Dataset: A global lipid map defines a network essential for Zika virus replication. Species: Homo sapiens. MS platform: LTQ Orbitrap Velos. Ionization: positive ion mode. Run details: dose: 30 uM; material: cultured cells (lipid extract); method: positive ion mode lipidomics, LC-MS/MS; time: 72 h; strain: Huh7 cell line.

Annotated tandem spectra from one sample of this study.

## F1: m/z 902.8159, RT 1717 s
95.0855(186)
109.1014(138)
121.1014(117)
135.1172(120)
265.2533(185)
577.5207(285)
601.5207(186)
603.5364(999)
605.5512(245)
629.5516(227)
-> Lipid: TG 54:3 (C57H104O6, [M+NH4]+).

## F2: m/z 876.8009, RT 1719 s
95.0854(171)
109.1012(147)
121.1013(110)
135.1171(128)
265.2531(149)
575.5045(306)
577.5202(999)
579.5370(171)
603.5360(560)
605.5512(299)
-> [M+NH4]+ of TG 52:2, C55H102O6 (rule-based lipid annotation). Only the total of carbons and double bonds is known.

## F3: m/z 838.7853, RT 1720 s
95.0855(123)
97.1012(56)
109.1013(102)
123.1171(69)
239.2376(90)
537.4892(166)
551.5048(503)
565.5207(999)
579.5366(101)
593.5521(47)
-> [M+NH4]+ of TG 49:0, C52H100O6 (rule-based lipid annotation). Only the total of carbons and double bonds is known.

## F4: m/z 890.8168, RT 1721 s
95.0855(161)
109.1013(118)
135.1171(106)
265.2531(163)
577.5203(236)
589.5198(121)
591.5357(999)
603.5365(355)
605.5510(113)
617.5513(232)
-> Level 3: TG 53:2 | C56H104O6 | [M+NH4]+.

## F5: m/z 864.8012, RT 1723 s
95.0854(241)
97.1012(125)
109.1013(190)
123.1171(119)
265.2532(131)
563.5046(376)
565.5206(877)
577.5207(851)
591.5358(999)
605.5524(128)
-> triacylglycerol; TG 51:1; C54H102O6; [M+NH4]+. Sum composition; the individual chains are not resolved.

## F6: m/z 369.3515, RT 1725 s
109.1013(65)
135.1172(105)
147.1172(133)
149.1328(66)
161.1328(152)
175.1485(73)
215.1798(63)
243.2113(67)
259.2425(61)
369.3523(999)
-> Ion formula C27H45+; adduct and structure open. Class: Steroids and steroid derivatives.

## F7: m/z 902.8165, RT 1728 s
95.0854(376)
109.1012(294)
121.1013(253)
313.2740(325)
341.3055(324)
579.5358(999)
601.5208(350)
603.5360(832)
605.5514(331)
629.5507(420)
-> [M+NH4]+ of TG 54:3, C57H104O6 (rule-based lipid annotation). Sum composition; the individual chains are not resolved.

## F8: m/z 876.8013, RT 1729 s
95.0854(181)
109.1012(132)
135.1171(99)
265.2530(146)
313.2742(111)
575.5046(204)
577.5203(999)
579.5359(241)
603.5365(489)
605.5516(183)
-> [M+NH4]+ of TG 52:2, C55H102O6 (rule-based lipid annotation).

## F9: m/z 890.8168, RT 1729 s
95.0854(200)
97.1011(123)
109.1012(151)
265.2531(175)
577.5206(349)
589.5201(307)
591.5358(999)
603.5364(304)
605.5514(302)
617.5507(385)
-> [M+NH4]+ of TG 53:2, C56H104O6 (rule-based lipid annotation). Sum composition; the individual chains are not resolved.

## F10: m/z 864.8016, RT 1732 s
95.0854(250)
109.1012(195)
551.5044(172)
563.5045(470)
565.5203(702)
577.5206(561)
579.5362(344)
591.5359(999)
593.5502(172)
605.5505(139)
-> Level 3: TG 51:1 | C54H102O6 | [M+NH4]+. Sum composition; the individual chains are not resolved.

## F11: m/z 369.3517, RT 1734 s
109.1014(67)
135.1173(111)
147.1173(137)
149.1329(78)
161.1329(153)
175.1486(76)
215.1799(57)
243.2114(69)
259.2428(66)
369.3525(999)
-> Ion formula C27H45+; adduct and structure open. Class: Steroids and steroid derivatives.

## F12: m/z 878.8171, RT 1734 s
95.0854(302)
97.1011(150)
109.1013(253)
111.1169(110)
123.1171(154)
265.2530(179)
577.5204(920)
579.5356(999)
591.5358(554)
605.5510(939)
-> Level 3: TG 52:1 | C55H104O6 | [M+NH4]+. Only the total of carbons and double bonds is known.

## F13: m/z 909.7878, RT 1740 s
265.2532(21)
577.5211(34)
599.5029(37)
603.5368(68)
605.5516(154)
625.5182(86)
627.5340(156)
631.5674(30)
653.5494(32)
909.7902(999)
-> Likely formula C57H106O6 ([M+Na]+, ion C57H106NaO6+).

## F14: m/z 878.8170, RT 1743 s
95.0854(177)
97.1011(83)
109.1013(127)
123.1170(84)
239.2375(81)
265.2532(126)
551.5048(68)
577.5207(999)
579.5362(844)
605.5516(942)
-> triacylglycerol; TG 52:1; C55H104O6; [M+NH4]+. Only the total of carbons and double bonds is known.

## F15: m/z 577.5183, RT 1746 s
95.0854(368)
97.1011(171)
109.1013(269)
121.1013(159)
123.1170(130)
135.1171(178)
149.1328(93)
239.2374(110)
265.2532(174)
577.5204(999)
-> Ion formula C37H69O4+; adduct and structure open. Class: Glycerolipids.

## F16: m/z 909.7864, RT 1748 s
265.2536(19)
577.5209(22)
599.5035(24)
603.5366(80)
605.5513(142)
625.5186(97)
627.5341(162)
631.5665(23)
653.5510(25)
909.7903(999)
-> Ion formula probably C57H106NaO6+.

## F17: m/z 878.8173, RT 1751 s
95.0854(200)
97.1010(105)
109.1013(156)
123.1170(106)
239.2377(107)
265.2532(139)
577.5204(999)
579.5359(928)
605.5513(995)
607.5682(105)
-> triacylglycerol; TG 52:1; C55H104O6; [M+NH4]+.

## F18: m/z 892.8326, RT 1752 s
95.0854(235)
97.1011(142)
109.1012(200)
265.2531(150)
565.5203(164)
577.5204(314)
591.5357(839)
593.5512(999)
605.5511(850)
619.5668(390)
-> triacylglycerol; TG 53:1; C56H106O6; [M+NH4]+. Sum composition; the individual chains are not resolved.

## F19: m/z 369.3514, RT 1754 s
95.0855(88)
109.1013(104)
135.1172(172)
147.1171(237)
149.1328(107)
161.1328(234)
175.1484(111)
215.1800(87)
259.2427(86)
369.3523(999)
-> Ion formula C27H45+; adduct and structure open.

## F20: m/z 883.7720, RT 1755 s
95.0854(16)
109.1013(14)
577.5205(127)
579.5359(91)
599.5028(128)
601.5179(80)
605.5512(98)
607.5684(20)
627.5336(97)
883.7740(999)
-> Likely formula C55H104O6 ([M+Na]+, ion C55H104NaO6+). Class: Glycerolipids.

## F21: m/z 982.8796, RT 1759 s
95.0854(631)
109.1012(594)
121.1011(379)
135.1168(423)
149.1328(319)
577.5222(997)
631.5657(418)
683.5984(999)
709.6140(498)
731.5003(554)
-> Ion formula C63H116NO6+; adduct and structure open.

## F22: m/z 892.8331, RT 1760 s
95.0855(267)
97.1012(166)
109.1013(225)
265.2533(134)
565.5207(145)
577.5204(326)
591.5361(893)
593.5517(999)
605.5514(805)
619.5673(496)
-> Level 3: TG 53:1 | C56H106O6 | [M+NH4]+.

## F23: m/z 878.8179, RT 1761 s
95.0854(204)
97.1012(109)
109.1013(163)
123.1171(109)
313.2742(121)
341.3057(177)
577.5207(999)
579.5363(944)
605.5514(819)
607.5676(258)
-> Level 3: TG 52:1 | C55H104O6 | [M+NH4]+. Only the total of carbons and double bonds is known.

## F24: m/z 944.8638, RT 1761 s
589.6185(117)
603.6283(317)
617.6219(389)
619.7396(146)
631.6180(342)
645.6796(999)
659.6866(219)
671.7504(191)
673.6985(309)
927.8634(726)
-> Ion formula C60H114NO6+; adduct and structure open. Class: Glycerolipids.

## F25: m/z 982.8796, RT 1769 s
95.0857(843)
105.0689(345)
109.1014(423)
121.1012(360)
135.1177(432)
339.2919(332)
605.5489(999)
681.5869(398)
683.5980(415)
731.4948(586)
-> Ion formula C63H116NO6+; adduct and structure open.

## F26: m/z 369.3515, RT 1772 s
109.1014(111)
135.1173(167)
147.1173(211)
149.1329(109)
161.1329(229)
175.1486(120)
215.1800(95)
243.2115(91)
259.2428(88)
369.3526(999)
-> Ion formula C27H45+; adduct and structure open. Class: Steroids and steroid derivatives.

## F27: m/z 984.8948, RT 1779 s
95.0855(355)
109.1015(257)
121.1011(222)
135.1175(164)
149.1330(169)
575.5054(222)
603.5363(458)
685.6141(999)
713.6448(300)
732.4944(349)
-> Level 3: TG 60:4 | C63H114O6 | [M+NH4]+.

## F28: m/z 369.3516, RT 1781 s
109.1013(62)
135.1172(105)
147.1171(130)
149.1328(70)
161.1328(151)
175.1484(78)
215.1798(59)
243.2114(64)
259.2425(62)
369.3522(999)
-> Ion formula C27H45+; adduct and structure open. Class: Steroids and steroid derivatives.

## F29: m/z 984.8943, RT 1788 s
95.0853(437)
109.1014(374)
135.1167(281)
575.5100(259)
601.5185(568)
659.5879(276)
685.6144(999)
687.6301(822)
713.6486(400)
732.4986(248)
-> Ion formula C63H118NO6+; adduct and structure open. Class: Glycerolipids.

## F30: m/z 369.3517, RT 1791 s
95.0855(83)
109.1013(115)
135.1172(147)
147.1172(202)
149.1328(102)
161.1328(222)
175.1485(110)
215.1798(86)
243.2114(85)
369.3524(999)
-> Ion formula C27H45+; adduct and structure open. Class: Steroids and steroid derivatives.

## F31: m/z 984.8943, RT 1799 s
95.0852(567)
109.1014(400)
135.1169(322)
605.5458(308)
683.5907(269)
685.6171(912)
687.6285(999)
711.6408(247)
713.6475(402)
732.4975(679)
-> Ion formula C63H118NO6+; adduct and structure open. Class: Glycerolipids.

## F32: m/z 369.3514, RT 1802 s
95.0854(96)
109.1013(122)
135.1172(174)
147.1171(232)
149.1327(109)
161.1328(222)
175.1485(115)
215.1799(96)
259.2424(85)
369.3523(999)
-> Ion formula C27H45+; adduct and structure open. Class: Steroids and steroid derivatives.

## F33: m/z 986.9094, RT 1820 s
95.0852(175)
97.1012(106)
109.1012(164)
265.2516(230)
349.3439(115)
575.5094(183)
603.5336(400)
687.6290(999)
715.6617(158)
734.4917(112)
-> [M+NH4]+ of TG 60:3, C63H116O6 (rule-based lipid annotation). Sum composition; the individual chains are not resolved.

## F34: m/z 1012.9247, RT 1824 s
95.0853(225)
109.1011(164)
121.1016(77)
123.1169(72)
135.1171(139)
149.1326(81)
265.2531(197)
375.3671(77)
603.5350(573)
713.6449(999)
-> [M+NH4]+ of TG 62:4, C65H118O6 (rule-based lipid annotation).

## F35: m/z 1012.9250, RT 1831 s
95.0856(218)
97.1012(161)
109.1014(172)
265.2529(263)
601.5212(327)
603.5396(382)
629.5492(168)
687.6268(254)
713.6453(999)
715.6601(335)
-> Level 3: TG 62:4 | C65H118O6 | [M+NH4]+.

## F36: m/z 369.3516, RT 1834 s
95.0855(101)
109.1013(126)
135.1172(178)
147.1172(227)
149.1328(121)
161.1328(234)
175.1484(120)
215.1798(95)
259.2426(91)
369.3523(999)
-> Ion formula C27H45+; adduct and structure open. Class: Steroids and steroid derivatives.

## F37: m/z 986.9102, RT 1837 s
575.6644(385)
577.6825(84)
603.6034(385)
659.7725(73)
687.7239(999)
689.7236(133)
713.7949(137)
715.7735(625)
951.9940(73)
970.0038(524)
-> Ion formula C63H120NO6+; adduct and structure open.

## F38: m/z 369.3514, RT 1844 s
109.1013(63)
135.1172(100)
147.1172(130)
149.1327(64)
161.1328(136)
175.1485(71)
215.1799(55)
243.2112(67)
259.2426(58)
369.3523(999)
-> Ion formula C27H45+; adduct and structure open. Class: Steroids and steroid derivatives.
